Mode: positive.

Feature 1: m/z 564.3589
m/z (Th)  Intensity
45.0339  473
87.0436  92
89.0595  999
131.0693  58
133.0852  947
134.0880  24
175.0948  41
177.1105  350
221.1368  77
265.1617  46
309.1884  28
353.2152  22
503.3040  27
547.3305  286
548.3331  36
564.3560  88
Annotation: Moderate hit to dodecaethylene glycol, C(COCCOCCOCCOCCOCCOCCOCCOCCOCCO)OCCOCCO; C24H50O13 as [M+NH4]+. The formula is firmer than the structure. Belongs to Organic oxygen compounds / Organooxygen compounds.
Annotated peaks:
  87.0436 = C4H7O2+
  89.0595 = C4H9O2+
  131.0693 = C6H11O3+
  133.0852 = C6H13O3+
  175.0948 = C8H15O4+
  177.1105 = C8H17O4+
  221.1368 = C10H21O5+
  265.1617 = C12H25O6+
  309.1884 = C14H29O7+
  503.3040 = C22H47O12+
  547.3305 = C24H51O13+
  564.3560 = C24H54NO13+ (precursor)

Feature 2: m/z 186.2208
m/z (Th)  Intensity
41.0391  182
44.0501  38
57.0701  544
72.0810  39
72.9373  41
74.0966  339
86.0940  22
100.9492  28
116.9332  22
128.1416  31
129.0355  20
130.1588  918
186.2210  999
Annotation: Ion formula C12H28N+; adduct and structure open. Likely class: Organonitrogen compounds.
Annotated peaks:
  41.0391 = C3H5+
  44.0501 = C2H6N+
  57.0701 = C4H9+
  72.0810 = C4H10N+
  74.0966 = C4H12N+
  130.1588 = C8H20N+
  186.2210 = C12H28N+ (precursor)

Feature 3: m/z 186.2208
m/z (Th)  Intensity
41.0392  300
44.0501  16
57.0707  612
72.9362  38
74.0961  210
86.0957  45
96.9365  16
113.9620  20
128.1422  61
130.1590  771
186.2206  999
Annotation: Ion formula C12H28N+; adduct and structure open. Likely class: Organonitrogen compounds.
Annotated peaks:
  41.0392 = C3H5+
  57.0707 = C4H9+
  74.0961 = C4H12N+
  86.0957 = C5H12N+
  128.1422 = C8H18N+
  130.1590 = C8H20N+
  186.2206 = C12H28N+ (precursor)

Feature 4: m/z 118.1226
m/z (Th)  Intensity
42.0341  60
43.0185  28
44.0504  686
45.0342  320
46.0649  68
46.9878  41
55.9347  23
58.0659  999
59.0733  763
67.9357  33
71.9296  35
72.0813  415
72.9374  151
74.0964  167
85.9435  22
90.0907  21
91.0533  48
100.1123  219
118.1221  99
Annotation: C6H15NO, [M+H]+: N,N-Diethylethanolamine or an isomer (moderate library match). CCN(CC)CCO. Compound class: Organic nitrogen compounds > Organonitrogen compounds.
Annotated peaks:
  44.0504 = C2H6N+
  45.0342 = C2H5O+
  46.0649 = C2H8N+
  58.0659 = C3H8N+
  72.0813 = C4H10N+
  74.0964 = C4H12N+
  100.1123 = C6H14N+
  118.1221 = C6H16NO+ (precursor)

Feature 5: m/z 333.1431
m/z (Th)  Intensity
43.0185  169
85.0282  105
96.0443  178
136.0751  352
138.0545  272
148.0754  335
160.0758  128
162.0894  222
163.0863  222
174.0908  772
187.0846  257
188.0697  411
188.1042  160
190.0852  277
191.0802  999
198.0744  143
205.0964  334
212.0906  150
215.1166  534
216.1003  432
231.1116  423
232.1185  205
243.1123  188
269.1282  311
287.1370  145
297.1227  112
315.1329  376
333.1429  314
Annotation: C17H21N2O5+; most likely C17H20N2O5 as [M+H]+. No structure assigned.
Annotated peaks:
  43.0185 = C2H3O+
  85.0282 = C4H5O2+
  96.0443 = C5H6NO+
  136.0751 = C8H10NO+
  138.0545 = C7H8NO2+
  148.0754 = C9H10NO+
  160.0758 = C10H10NO+
  163.0863 = C9H11N2O+
  174.0908 = C11H12NO+
  187.0846 = C11H11N2O+
  188.0697 = C11H10NO2+
  190.0852 = C11H12NO2+
  191.0802 = C10H11N2O2+
  198.0744 = C9H12NO4+
  205.0964 = C11H13N2O2+
  212.0906 = C10H14NO4+
  215.1166 = C13H15N2O+
  216.1003 = C13H14NO2+
  231.1116 = C13H15N2O2+
  243.1123 = C14H15N2O2+
  269.1282 = C16H17N2O2+
  287.1370 = C16H19N2O3+
  297.1227 = C17H17N2O3+
  315.1329 = C17H19N2O4+
  333.1429 = C17H21N2O5+ (precursor)

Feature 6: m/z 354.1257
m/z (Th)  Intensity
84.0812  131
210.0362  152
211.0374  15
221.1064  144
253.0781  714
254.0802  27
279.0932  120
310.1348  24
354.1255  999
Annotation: C19H20N3O2S+; most likely C19H19N3O2S as [M+H]+. No structure assigned. Likely class: Benzothiazepines.
Annotated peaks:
  84.0812 = C5H10N+
  210.0362 = C13H8NS+
  221.1064 = C15H13N2+
  253.0781 = C15H13N2S+
  279.0932 = C17H15N2S+
  354.1255 = C19H20N3O2S+ (precursor)
Ranked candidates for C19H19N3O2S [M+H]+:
  O=C(O)CN1CCN(C2=Nc3ccccc3Sc3ccccc32)CC1 (in silico): 20%
  other: 80%

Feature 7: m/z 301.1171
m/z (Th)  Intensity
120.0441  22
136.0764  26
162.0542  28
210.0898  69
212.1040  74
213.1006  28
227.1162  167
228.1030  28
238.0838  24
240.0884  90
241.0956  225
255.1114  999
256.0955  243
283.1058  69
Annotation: C16H17N2O4+; most likely C16H16N2O4 as [M+H]+. No structure assigned.
Annotated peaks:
  210.0898 = C14H12NO+
  227.1162 = C14H15N2O+
  241.0956 = C14H13N2O2+
  255.1114 = C15H15N2O2+
  256.0955 = C15H14NO3+
  283.1058 = C16H15N2O3+

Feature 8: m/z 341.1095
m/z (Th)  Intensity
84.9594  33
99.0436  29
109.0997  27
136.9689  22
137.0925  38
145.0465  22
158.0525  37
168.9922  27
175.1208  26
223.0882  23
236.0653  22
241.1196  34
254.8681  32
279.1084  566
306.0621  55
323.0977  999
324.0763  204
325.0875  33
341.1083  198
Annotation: No annotation.

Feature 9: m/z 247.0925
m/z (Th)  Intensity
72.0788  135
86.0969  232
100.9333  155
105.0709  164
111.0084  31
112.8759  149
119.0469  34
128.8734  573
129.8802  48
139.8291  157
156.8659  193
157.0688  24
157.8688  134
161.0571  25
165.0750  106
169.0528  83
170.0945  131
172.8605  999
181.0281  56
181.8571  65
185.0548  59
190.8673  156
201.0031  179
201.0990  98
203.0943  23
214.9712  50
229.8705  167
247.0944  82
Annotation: No annotation.

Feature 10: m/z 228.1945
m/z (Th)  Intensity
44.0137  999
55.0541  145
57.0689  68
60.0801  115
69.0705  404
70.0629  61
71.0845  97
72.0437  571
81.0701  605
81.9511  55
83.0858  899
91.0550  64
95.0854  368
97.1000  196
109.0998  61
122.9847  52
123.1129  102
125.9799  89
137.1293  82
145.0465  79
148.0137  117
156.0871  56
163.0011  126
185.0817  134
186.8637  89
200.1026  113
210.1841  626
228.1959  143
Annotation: C13H26NO2+; most likely C13H25NO2 as [M+H]+. No structure assigned. Likely class: Prenol lipids.
Annotated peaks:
  44.0137 = CH2NO+
  55.0541 = C4H7+
  57.0689 = C4H9+
  60.0801 = C3H10N+
  69.0705 = C5H9+
  71.0845 = C5H11+
  72.0437 = C3H6NO+
  81.0701 = C6H9+
  83.0858 = C6H11+
  91.0550 = C7H7+
  95.0854 = C7H11+
  97.1000 = C7H13+
  109.0998 = C8H13+
  210.1841 = C13H24NO+
  228.1959 = C13H26NO2+ (precursor)
Ranked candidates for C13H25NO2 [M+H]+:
  CCNC(=O)C1(O)CC(C)CCC1C(C)C: 9%
  CCNC(=O)C1CC(CO)CCC1C(C)C (in silico): 5%
  other: 86%

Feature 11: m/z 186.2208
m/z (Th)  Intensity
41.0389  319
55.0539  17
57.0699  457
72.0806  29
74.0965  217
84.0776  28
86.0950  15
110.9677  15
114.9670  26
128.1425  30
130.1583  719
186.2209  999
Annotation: Ion formula C12H28N+; adduct and structure open. Likely class: Organonitrogen compounds.
Annotated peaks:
  41.0389 = C3H5+
  57.0699 = C4H9+
  74.0965 = C4H12N+
  128.1425 = C8H18N+
  130.1583 = C8H20N+
  186.2209 = C12H28N+ (precursor)

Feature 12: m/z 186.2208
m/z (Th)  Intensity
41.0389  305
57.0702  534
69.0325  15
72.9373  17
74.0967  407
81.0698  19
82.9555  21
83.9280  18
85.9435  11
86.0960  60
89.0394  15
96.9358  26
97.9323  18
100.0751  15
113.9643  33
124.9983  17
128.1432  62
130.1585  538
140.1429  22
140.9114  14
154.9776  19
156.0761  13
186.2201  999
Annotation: Ion formula C12H28N+; adduct and structure open.
Annotated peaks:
  41.0389 = C3H5+
  57.0702 = C4H9+
  74.0967 = C4H12N+
  86.0960 = C5H12N+
  128.1432 = C8H18N+
  130.1585 = C8H20N+
  186.2201 = C12H28N+ (precursor)

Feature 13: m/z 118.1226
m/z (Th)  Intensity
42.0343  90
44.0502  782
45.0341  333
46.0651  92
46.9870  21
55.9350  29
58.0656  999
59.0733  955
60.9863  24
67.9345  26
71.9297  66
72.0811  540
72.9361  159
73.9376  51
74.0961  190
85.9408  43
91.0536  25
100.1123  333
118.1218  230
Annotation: C6H15NO, [M+H]+: N,N-Diethylethanolamine or an isomer (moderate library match). CCN(CC)CCO. Compound class: Organic nitrogen compounds > Organonitrogen compounds.
Annotated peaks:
  44.0502 = C2H6N+
  45.0341 = C2H5O+
  46.0651 = C2H8N+
  58.0656 = C3H8N+
  72.0811 = C4H10N+
  74.0961 = C4H12N+
  100.1123 = C6H14N+
  118.1218 = C6H16NO+ (precursor)

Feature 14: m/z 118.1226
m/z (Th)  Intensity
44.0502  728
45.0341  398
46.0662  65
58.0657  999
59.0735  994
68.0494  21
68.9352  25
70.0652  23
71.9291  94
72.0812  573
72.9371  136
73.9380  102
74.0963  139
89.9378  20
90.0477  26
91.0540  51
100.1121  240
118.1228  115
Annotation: C6H15NO, [M+H]+: N,N-Diethylethanolamine or an isomer (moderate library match). C(C)N(CC)CCO. (Organonitrogen compounds).
Annotated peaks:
  44.0502 = C2H6N+
  45.0341 = C2H5O+
  46.0662 = C2H8N+
  58.0657 = C3H8N+
  70.0652 = C4H8N+
  72.0812 = C4H10N+
  74.0963 = C4H12N+
  100.1121 = C6H14N+
  118.1228 = C6H16NO+ (precursor)

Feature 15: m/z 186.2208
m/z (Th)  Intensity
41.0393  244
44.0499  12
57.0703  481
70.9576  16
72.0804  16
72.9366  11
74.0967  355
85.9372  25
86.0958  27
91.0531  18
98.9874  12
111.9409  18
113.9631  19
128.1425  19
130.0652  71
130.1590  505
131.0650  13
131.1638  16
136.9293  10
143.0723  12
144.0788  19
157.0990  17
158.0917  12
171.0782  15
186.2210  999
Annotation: Ion formula C12H28N+; adduct and structure open.
Annotated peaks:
  41.0393 = C3H5+
  57.0703 = C4H9+
  74.0967 = C4H12N+
  86.0958 = C5H12N+
  130.1590 = C8H20N+
  186.2210 = C12H28N+ (precursor)

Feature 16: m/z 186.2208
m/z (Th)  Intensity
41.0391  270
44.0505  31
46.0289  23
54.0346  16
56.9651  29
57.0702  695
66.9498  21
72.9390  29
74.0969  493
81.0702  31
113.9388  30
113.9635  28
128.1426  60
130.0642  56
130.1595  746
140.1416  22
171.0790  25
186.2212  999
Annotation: Ion formula C12H28N+; adduct and structure open.
Annotated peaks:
  41.0391 = C3H5+
  44.0505 = C2H6N+
  57.0702 = C4H9+
  74.0969 = C4H12N+
  128.1426 = C8H18N+
  130.1595 = C8H20N+
  186.2212 = C12H28N+ (precursor)

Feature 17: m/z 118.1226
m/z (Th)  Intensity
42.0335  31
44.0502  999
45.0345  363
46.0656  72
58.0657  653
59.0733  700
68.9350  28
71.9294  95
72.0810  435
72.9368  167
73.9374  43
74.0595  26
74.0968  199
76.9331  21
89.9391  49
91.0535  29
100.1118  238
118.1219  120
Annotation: Tentative: N,N-Diethylethanolamine (C6H15NO, [M+H]+), CCN(CC)CCO, or a close isomer. Compound class: Organic nitrogen compounds / Organonitrogen compounds.
Annotated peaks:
  44.0502 = C2H6N+
  45.0345 = C2H5O+
  46.0656 = C2H8N+
  58.0657 = C3H8N+
  72.0810 = C4H10N+
  74.0968 = C4H12N+
  100.1118 = C6H14N+
  118.1219 = C6H16NO+ (precursor)

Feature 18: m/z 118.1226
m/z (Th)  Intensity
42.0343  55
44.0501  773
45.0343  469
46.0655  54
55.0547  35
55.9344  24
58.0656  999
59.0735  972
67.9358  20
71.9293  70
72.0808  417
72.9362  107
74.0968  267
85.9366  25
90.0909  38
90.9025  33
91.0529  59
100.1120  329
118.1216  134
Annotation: [M+H]+ of C6H15NO. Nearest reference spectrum N,N-Diethylethanolamine, C(O)CN(CC)CC; the fit is partial, so an isomer is as likely. Compound class: Organic nitrogen compounds / Organonitrogen compounds.
Annotated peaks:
  44.0501 = C2H6N+
  45.0343 = C2H5O+
  46.0655 = C2H8N+
  58.0656 = C3H8N+
  72.0808 = C4H10N+
  74.0968 = C4H12N+
  100.1120 = C6H14N+
  118.1216 = C6H16NO+ (precursor)

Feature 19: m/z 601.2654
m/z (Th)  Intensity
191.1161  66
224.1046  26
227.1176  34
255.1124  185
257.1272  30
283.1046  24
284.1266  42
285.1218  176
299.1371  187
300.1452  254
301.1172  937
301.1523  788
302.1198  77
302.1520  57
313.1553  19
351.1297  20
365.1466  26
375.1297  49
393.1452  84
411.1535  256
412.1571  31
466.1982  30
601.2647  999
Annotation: C33H37N4O7+; most likely C33H36N4O7 as [M+H]+. No structure assigned.
Annotated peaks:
  191.1161 = C11H15N2O+
  255.1124 = C15H15N2O2+
  284.1266 = C17H18NO3+
  285.1218 = C16H17N2O3+
  300.1452 = C14H22NO6+
  301.1172 = C16H17N2O4+
  411.1535 = C22H23N2O6+
  601.2647 = C33H37N4O7+ (precursor)

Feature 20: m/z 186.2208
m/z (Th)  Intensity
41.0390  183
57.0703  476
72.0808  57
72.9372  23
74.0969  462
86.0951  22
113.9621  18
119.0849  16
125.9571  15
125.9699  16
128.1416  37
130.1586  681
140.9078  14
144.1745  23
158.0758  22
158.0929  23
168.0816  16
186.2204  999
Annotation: Ion formula C12H28N+; adduct and structure open.
Annotated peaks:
  41.0390 = C3H5+
  57.0703 = C4H9+
  72.0808 = C4H10N+
  74.0969 = C4H12N+
  128.1416 = C8H18N+
  130.1586 = C8H20N+
  186.2204 = C12H28N+ (precursor)

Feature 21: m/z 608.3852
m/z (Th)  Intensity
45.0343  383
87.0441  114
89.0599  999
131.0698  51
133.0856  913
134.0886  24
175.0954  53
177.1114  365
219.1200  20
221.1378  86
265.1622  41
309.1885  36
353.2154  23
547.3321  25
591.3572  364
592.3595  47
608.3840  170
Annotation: Level 3: C26H54O14 | [M+NH4]+ | HO-PEG13-OH or isomer | OCCOCCOCCOCCOCCOCCOCCOCCOCCOCCOCCOCCOCCO.
Annotated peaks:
  87.0441 = C4H7O2+
  89.0599 = C4H9O2+
  133.0856 = C6H13O3+
  177.1114 = C8H17O4+
  221.1378 = C10H21O5+
  265.1622 = C12H25O6+
  608.3840 = C26H58NO14+ (precursor)

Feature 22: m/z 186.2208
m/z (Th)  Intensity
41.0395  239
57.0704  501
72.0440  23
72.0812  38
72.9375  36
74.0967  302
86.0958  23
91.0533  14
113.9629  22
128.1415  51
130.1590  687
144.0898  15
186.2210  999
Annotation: Ion formula C12H28N+; adduct and structure open. Likely class: Organonitrogen compounds.
Annotated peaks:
  41.0395 = C3H5+
  57.0704 = C4H9+
  72.0812 = C4H10N+
  74.0967 = C4H12N+
  130.1590 = C8H20N+
  186.2210 = C12H28N+ (precursor)

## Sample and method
Organism: Homo sapiens
Mass spectrometer: 6545 Q-TOF LC/MS
Project: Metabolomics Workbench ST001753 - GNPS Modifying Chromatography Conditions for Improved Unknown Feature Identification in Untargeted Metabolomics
